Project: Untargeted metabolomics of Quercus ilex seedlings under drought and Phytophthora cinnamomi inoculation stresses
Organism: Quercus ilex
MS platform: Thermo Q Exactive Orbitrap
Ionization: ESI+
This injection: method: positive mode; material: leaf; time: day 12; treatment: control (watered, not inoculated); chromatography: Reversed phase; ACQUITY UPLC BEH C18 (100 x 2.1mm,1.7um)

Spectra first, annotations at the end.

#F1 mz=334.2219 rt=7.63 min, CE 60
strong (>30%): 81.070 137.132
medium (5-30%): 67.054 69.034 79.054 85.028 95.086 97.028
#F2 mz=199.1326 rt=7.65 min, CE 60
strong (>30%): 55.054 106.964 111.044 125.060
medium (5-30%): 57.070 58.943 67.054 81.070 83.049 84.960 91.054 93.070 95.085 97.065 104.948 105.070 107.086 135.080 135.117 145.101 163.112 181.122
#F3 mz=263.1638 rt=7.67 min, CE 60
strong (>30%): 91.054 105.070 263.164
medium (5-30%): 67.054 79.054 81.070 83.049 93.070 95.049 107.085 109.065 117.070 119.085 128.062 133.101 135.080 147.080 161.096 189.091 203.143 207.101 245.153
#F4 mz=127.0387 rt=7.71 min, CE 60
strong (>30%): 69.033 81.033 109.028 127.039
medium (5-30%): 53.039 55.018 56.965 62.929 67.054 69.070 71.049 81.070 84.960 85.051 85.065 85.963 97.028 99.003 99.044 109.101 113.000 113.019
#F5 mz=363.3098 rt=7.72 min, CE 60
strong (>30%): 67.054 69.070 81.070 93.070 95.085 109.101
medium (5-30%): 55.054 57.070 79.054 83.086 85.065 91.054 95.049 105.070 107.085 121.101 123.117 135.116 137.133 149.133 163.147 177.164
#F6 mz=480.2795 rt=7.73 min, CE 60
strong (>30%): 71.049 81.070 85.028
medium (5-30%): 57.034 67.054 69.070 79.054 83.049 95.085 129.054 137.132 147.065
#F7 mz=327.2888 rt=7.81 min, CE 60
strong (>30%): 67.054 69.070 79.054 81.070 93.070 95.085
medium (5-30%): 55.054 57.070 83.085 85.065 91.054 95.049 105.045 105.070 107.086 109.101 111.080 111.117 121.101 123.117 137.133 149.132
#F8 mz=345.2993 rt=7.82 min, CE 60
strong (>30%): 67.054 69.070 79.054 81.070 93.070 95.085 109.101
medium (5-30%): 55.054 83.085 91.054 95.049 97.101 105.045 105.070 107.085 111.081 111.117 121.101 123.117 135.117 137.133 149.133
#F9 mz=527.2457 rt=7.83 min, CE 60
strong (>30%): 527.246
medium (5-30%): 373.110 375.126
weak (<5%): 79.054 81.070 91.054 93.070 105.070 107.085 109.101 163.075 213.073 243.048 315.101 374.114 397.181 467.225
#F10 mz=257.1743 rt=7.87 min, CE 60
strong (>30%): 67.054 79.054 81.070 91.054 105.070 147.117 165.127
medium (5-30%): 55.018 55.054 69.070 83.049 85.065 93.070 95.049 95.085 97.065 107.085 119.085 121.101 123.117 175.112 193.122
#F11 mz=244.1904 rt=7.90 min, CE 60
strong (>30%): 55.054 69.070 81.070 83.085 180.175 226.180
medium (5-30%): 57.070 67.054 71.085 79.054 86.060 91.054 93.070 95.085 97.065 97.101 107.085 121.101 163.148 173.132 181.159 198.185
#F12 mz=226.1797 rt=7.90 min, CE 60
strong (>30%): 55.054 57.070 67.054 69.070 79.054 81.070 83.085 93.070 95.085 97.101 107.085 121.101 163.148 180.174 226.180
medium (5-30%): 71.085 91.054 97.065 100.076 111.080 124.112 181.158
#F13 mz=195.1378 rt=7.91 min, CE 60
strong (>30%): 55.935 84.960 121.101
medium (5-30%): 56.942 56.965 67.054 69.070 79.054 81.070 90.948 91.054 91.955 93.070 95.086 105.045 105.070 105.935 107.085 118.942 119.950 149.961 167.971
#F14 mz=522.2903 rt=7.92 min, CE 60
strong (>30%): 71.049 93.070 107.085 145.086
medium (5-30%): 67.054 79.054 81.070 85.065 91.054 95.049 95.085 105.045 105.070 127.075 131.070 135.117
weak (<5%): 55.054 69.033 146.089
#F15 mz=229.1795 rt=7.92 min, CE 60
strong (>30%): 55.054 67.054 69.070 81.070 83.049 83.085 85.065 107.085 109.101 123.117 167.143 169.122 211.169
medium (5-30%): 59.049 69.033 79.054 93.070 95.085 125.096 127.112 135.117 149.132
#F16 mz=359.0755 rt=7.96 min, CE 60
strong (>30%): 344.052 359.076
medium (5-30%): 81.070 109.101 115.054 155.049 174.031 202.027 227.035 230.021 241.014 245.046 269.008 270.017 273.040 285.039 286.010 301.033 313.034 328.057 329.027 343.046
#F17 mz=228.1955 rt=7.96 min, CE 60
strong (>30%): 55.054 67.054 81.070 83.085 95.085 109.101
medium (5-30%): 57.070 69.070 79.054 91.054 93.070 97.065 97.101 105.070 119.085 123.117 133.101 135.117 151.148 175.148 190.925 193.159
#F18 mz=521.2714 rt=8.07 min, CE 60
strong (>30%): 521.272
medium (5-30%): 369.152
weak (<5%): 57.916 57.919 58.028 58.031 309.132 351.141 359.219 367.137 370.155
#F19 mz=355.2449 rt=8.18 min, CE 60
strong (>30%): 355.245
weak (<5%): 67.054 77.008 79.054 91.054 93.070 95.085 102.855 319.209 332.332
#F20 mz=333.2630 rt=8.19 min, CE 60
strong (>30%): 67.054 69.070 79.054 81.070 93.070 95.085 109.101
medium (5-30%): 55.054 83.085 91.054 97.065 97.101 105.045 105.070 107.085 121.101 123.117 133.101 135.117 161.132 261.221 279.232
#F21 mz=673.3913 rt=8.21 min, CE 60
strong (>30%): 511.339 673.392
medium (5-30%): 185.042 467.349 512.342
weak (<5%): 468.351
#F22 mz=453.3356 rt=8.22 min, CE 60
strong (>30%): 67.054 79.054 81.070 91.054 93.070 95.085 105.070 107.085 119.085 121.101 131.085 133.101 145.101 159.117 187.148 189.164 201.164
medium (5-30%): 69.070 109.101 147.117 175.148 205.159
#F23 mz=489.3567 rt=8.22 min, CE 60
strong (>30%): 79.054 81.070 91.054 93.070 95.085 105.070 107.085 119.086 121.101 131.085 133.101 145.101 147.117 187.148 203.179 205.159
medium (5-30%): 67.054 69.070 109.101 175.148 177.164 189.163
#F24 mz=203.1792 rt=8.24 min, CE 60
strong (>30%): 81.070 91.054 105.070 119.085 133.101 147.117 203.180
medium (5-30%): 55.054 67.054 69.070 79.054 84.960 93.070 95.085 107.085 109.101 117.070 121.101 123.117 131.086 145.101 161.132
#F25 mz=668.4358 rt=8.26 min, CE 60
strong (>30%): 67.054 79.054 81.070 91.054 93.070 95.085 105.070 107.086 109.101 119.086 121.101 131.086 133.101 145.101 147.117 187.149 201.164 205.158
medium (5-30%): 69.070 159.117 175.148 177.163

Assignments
F1 (334.2219): Level 3: related to the [M+NH4]+ ion of Linalyl beta-vicianoside, C=CC(C)(CCC=C(C)C)OC1OC(COC2OCC(O)C(O)C2O)C(O)C(O)C1O, with -C5H8O4 (-132.0423 Da). Likely C16H28O6, observed as [M+NH4]+. The link is tentative.
F2 (199.1326): Ion formula C11H19O3+; adduct and structure open.
F3 (263.1638): Ion formula C16H23O3+; adduct and structure open.
F4 (127.0387): Main product ions: 109.028 C6H5O2+, 81.033 C5H5O+, 69.033 C4H5O+, 53.039 C4H5+. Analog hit: 3,4-dihydroxyphenylglycol | OCC(O)c1ccc(O)c(O)c1 | [M+H-H2O]+ | delta -26.0157 | -C2H2. That gives C6H7O3+. The link is tentative.
F5 (363.3098): Likely formula C20H42O5 ([M+H]+, ion C20H43O5+).
F6 (480.2795): Peaks explained: 129.054 C6H9O3+, 95.085 C7H11+, 85.028 C4H5O2+, 81.070 C6H9+, 79.054 C6H7+, 71.049 C4H7O+. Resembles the [M+NH4]+ spectrum of Linalyl beta-vicianoside (C=CC(C)(CCC=C(C)C)OC1OC(COC2OCC(O)C(O)C2O)C(O)C(O)C1O, m/z 466.2647); the precursor differs by +CH2. So [M+NH4]+ of C22H38O10. The link is tentative.
F7 (327.2888): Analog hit: FA 18:2;O | [M+H]+ | delta +30.0470 | +C2H6. That gives C20H38O3 ([M+H]+). The link is tentative.
F8 (345.2993): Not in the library, but it fragments like FA 18:1;O2 offset by +30.0470 = +C2H6. That gives C20H40O4 ([M+H]+). Treat the relationship as a lead only.
F9 (527.2457): Fragment formulas: 467.225 C22H36NaO9+, 375.126 C14H24NaO10+, 373.110 C14H22NaO10+. Likely formula C24H40O11 ([M+Na]+, ion C24H40NaO11+).
F10 (257.1743): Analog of FA 12:2;O2; mass difference +28.0313, +C2H4. That gives C14H24O4 ([M+H]+). Most simply C2H4 more (chain two carbons longer, or two methyls), position undetermined.
F11 (244.1904): Likely formula C13H25NO3 ([M+H]+, ion C13H26NO3+). Class: Fatty Acyls.
Structure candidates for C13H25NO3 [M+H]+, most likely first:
13-amino-13-oxotridecanoic acid, NC(=O)CCCCCCCCCCCC(=O)O (in silico) 0.21
something else 0.79
F12 (226.1797): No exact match. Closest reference: FA 13:1;O2 ([M+H-H2O]+ 227.1642), shifted by -0.9840 (+HN -O). That gives C13H24NO2+. Probably O replaced by NH (such as acid to amide); the site is not known. The link is tentative. Possibly an in-source product of F11.
F13 (195.1378): Ion formula C12H19O2+; adduct and structure open.
F14 (522.2903): Likely formula C24H40O11 ([M+NH4]+, ion C24H44NO11+).
F15 (229.1795): Ion formula C13H25O3+; adduct and structure open.
F16 (359.0755): Likely formula C18H14O8 ([M+H]+, ion C18H15O8+).
Structure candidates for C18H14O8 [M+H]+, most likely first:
COc1cc2c(=O)oc3c(OC)c(OC)cc4c(=O)oc(c1OC)c2c34 0.13
something else 0.87
F17 (228.1955): Ion formula C13H26NO2+; adduct and structure open.
F18 (521.2714): Likely formula C26H42O9 ([M+Na]+, ion C26H42NaO9+).
F19 (355.2449): Likely formula C18H36O5 ([M+Na]+, ion C18H36NaO5+). Class: Fatty Acyls. Another ion of the same compound would help confirm this.
F20 (333.2630): Likely formula C18H36O5 ([M+H]+, ion C18H37O5+). Class: Fatty Acyls.
Structure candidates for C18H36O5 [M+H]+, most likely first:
CCCCCC(O)C(O)CC(O)CCCCCCCCC(=O)O (in silico) 0.05
9,10,13-trihydroxystearic acid, CCCCCC(O)CCC(O)C(O)CCCCCCCC(=O)O 0.04
9,12,13-trihydroxyoctadecanoic acid, CCCCCC(O)C(O)CCC(O)CCCCCCCC(=O)O (in silico) 0.03
something else 0.88
F21 (673.3913): Likely formula C36H58O10 ([M+Na]+, ion C36H58NaO10+). Class: Prenol lipids.
Structure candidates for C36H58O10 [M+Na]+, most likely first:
Pedunculoside, CC1CCC2(C(=O)OC3OC(CO)C(O)C(O)C3O)CCC3(C)C(=CCC4C5(C)CCC(O)C(C)(CO)C5CCC43C)C2C1(C)O 0.07
CC1C(CO)CCC2(C(=O)OC3OC(CO)C(O)C(O)C3O)CCC3(C)C(=CCC4C5(C)CC(O)C(O)C(C)(C)C5CCC43C)C12 0.04
Rosamultin, CC1CCC2(C(=O)OC3OC(CO)C(O)C(O)C3O)CCC3(C)C(=CCC4C5(C)CC(O)C(O)C(C)(C)C5CCC43C)C2C1(C)O 0.03
something else 0.86
F22 (453.3356): Ion formula C30H45O3+; adduct and structure open. Class: Prenol lipids.
F23 (489.3567): Ion formula C30H49O5+; adduct and structure open. Class: Prenol lipids.
F24 (203.1792): Ion formula C15H23+; adduct and structure open.
F25 (668.4358): Peaks explained: 119.086 C9H11+, 107.086 C8H11+, 105.070 C8H9+, 81.070 C6H9+. Likely formula C36H58O10 ([M+NH4]+, ion C36H62NO10+). Class: Prenol lipids.
Structure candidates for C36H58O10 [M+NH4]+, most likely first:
Pedunculoside, CC1CCC2(C(=O)OC3OC(CO)C(O)C(O)C3O)CCC3(C)C(=CCC4C5(C)CCC(O)C(C)(CO)C5CCC43C)C2C1(C)O 0.12
something else 0.88
